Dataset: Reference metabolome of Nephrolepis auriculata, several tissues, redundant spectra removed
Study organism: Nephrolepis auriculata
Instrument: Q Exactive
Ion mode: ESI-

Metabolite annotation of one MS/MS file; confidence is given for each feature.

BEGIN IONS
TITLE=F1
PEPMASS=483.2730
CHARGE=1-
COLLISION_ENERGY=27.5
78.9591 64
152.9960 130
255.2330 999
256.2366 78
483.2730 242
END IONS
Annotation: Level 3: LPG 16:0 | C22H45O9P | [M-H]-. The spectrum gives chain length, not branching or attachment site.
Peak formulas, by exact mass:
m/z 78.9591 O3P-
m/z 152.9960 C3H6O5P-
m/z 255.2330 C16H31O2-
m/z 483.2730 C22H44O9P- (precursor)

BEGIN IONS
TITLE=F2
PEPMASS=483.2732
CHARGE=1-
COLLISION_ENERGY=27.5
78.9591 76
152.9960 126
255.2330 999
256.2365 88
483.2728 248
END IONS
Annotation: Lipid: LPG 16:0 (C22H45O9P, [M-H]-). The spectrum gives chain length, not branching or attachment site.
Peak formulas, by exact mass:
m/z 78.9591 O3P-
m/z 152.9960 C3H6O5P-
m/z 255.2330 C16H31O2-
m/z 483.2728 C22H44O9P- (precursor)

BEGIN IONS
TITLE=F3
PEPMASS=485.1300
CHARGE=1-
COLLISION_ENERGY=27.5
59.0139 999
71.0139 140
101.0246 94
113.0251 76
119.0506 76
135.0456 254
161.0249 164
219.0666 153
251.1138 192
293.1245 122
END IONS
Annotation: Ion C21H25O13-, likely [M-H]- of C21H26O13; structure open.
Peak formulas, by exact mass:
m/z 59.0139 C2H3O2-
m/z 71.0139 C3H3O2-
m/z 101.0246 C4H5O3-
m/z 113.0251 C5H5O3-
m/z 119.0506 C8H7O-
m/z 135.0456 C8H7O2-
m/z 161.0249 C9H5O3-
m/z 219.0666 C12H11O4-
m/z 251.1138 C10H19O7-

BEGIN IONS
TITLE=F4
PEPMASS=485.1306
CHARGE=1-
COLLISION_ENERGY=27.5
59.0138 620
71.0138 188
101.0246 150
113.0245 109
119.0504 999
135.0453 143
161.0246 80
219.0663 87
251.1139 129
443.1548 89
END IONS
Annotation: Ion C21H25O13-, likely [M-H]- of C21H26O13; structure open.
Peak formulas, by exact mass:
m/z 59.0138 C2H3O2-
m/z 71.0138 C3H3O2-
m/z 101.0246 C4H5O3-
m/z 113.0245 C5H5O3-
m/z 119.0504 C8H7O-
m/z 135.0453 C8H7O2-
m/z 161.0246 C9H5O3-
m/z 219.0663 C12H11O4-
m/z 251.1139 C10H19O7-

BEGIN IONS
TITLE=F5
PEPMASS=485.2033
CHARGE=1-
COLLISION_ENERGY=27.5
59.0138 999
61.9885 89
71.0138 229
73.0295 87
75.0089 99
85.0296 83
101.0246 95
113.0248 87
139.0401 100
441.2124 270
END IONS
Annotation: Level 3: related to the [M-H]- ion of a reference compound, C=C1C(OC2OC(CO)C(O)C(O)C2O)CC2C(C)(C)C(O)CCC2(C)C1CCC(C)=CCOC(=O)CC(=O)O, with -C6H12 (-84.0939 Da). So [M-H]- of C23H34O11. The link is tentative.
Peak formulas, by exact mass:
m/z 59.0138 C2H3O2-
m/z 71.0138 C3H3O2-
m/z 73.0295 C3H5O2-
m/z 85.0296 C4H5O2-
m/z 101.0246 C4H5O3-
m/z 113.0248 C5H5O3-

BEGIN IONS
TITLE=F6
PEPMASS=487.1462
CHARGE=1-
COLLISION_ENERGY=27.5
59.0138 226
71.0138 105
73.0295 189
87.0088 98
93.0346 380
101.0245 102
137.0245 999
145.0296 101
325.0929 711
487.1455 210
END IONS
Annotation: Ion formula C21H27O13-; adduct and structure open.
Peak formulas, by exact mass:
m/z 59.0138 C2H3O2-
m/z 71.0138 C3H3O2-
m/z 73.0295 C3H5O2-
m/z 87.0088 C3H3O3-
m/z 93.0346 C6H5O-
m/z 101.0245 C4H5O3-
m/z 137.0245 C7H5O3-
m/z 145.0296 C9H5O2-
m/z 325.0929 C15H17O8-
m/z 487.1455 C21H27O13- (precursor)

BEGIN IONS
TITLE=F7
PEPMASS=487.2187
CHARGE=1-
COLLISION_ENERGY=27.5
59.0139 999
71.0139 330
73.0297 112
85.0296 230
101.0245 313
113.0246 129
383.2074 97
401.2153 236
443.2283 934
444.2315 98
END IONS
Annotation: Ion C23H35O11-, likely [M-H]- of C23H36O11; structure open.
Peak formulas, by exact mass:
m/z 59.0139 C2H3O2-
m/z 71.0139 C3H3O2-
m/z 73.0297 C3H5O2-
m/z 85.0296 C4H5O2-
m/z 101.0245 C4H5O3-
m/z 113.0246 C5H5O3-

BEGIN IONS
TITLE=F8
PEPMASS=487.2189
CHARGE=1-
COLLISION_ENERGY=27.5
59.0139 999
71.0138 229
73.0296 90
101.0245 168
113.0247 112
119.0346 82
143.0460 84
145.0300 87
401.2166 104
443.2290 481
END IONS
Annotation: Ion C23H35O11-, likely [M-H]- of C23H36O11; structure open.
Peak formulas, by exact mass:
m/z 59.0139 C2H3O2-
m/z 71.0138 C3H3O2-
m/z 73.0296 C3H5O2-
m/z 101.0245 C4H5O3-
m/z 113.0247 C5H5O3-
m/z 119.0346 C4H7O4-
m/z 145.0300 C9H5O2-
m/z 443.2290 C22H35O9-
